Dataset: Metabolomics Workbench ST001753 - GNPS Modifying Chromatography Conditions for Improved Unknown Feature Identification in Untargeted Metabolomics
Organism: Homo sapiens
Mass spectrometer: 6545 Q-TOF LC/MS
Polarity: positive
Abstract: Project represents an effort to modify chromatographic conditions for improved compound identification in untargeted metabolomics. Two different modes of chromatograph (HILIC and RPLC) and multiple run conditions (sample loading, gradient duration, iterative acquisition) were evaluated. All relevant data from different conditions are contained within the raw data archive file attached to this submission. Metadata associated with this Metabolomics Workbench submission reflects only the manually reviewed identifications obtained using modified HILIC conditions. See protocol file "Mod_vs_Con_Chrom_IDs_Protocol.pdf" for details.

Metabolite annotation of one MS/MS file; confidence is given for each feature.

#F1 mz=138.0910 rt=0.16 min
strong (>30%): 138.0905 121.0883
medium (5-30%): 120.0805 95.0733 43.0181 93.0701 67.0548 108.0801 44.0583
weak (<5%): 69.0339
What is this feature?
Ion C8H12NO+, likely [M+H]+ of C8H11NO; structure open. Confidence 0.72.
Possible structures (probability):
2,4,6-Trimethylpyridine 1-oxide, Cc1cc(C)[n+]([O-])c(C)c1 as [M+H]+ 25%
1-hydroxy-2,4,5-trimethylpyridin-1-ium, Cc1cc(C)[n+](O)cc1C as [M]+ 13%
1-hydroxy-2,3,6-trimethylpyridin-1-ium, Cc1ccc(C)[n+](O)c1C as [M]+ 9%
1-hydroxy-2,3,4-trimethylpyridin-1-ium, Cc1cc[n+](O)c(C)c1C as [M]+ 7%
2,3,5-trimethyl-1-oxidopyridin-1-ium, Cc1cc(C)c(C)[n+]([O-])c1 as [M+H]+ 4%
other 42%
Fragment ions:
43.0181 = C2H3O+ (loss of C6H9N)
67.0548 = C5H7+ (loss of C3H5NO)
69.0339 = C4H5O+ (loss of C4H7N)
93.0701 = C7H9+ (loss of CH3NO)
108.0801 = C7H10N+ (loss of CH2O)
120.0805 = C8H10N+ (loss of H2O)
121.0883 = C8H11N+•
138.0905 = C8H12NO+ (precursor)

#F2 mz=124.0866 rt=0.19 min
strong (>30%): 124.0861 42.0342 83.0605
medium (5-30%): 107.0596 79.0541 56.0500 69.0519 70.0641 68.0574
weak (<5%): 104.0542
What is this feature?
Composition C6H10N3+; not identified further. May be an in-source fragment. Confidence 1.00.
Fragment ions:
42.0342 = C2H4N+ (loss of C4H6N2)
56.0500 = C3H6N+ (loss of C3H4N2)
70.0641 = C4H8N+ (loss of C2H2N2)
83.0605 = C4H7N2+ (loss of C2H3N)
107.0596 = C6H7N2+ (loss of NH3)
124.0861 = C6H10N3+ (precursor)

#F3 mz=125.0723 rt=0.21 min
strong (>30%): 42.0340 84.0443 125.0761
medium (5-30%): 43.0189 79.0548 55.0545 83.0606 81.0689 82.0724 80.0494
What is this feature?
Composition C6H9N2O+; not identified further. Confidence 0.91.
Fragment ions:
42.0340 = C2H4N+ (loss of C4H5NO)
55.0545 = C4H7+ (loss of C2H2N2O)
80.0494 = C5H6N+ (loss of CH3NO)
83.0606 = C4H7N2+ (loss of C2H2O)
84.0443 = C4H6NO+ (loss of C2H3N)

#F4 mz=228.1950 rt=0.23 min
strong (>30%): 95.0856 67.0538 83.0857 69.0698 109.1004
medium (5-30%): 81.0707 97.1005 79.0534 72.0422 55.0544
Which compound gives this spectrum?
Composition C13H26NO2+; not identified further. Confidence 1.00.
Fragment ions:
55.0544 = C4H7+
67.0538 = C5H7+
69.0698 = C5H9+
79.0534 = C6H7+
81.0707 = C6H9+
83.0857 = C6H11+
95.0856 = C7H11+
97.1005 = C7H13+
109.1004 = C8H13+

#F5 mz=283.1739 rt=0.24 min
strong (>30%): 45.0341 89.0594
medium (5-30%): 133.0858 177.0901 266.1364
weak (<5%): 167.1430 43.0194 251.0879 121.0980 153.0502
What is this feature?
Best structure, with high confidence: Hexaethylene glycol, OCCOCCOCCOCCOCCOCCO (C12H26O7, [M+H]+). Confidence 0.94.
Possible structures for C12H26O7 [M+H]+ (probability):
Hexaethylene glycol, OCCOCCOCCOCCOCCOCCO 94%
other 6%
Fragment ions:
45.0341 = C2H5O+
89.0594 = C4H9O2+ (piece *CCOCCO)
133.0858 = C6H13O3+ (piece *CCOCCOCCO)
167.1430 = C11H19O+

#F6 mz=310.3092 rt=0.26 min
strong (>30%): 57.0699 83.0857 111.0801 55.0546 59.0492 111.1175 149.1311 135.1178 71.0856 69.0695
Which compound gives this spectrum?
Tentative composition C20H40NO+. Confidence 0.83.
Fragment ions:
55.0546 = C4H7+
57.0699 = C4H9+
59.0492 = C3H7O+
69.0695 = C5H9+
71.0856 = C5H11+
83.0857 = C6H11+
111.0801 = C7H11O+
111.1175 = C8H15+

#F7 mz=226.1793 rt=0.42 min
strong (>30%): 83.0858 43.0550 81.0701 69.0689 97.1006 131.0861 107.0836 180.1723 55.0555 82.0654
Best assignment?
Composition C13H24NO2+; not identified further. Confidence 1.00.
Fragment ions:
43.0550 = C3H7+
69.0689 = C5H9+
81.0701 = C6H9+
82.0654 = C5H8N+
83.0858 = C6H11+
97.1006 = C7H13+
131.0861 = C10H11+ (loss of C3H13NO2)

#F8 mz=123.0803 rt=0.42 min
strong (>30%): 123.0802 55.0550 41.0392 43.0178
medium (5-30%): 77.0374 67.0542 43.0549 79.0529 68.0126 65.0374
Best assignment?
Ion C8H11O+, likely [M+H]+ of C8H10O; structure open. Confidence 0.92.
Possible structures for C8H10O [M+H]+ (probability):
2,3-dimethylphenol, Cc1cccc(O)c1C 22%
3,4-Xylenol, Cc1ccc(O)cc1C 13%
2,6-Xylenol, Cc1cccc(C)c1O 10%
2,4-dimethylphenol, Cc1ccc(O)c(C)c1 9%
other 46%
Fragment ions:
41.0392 = C3H5+ (loss of C5H6O)
43.0178 = C2H3O+ (loss of C6H8)
43.0549 = C3H7+ (loss of C5H4O)
55.0550 = C4H7+ (loss of C4H4O)
67.0542 = C5H7+ (loss of C3H4O)
123.0802 = C8H11O+ (precursor)
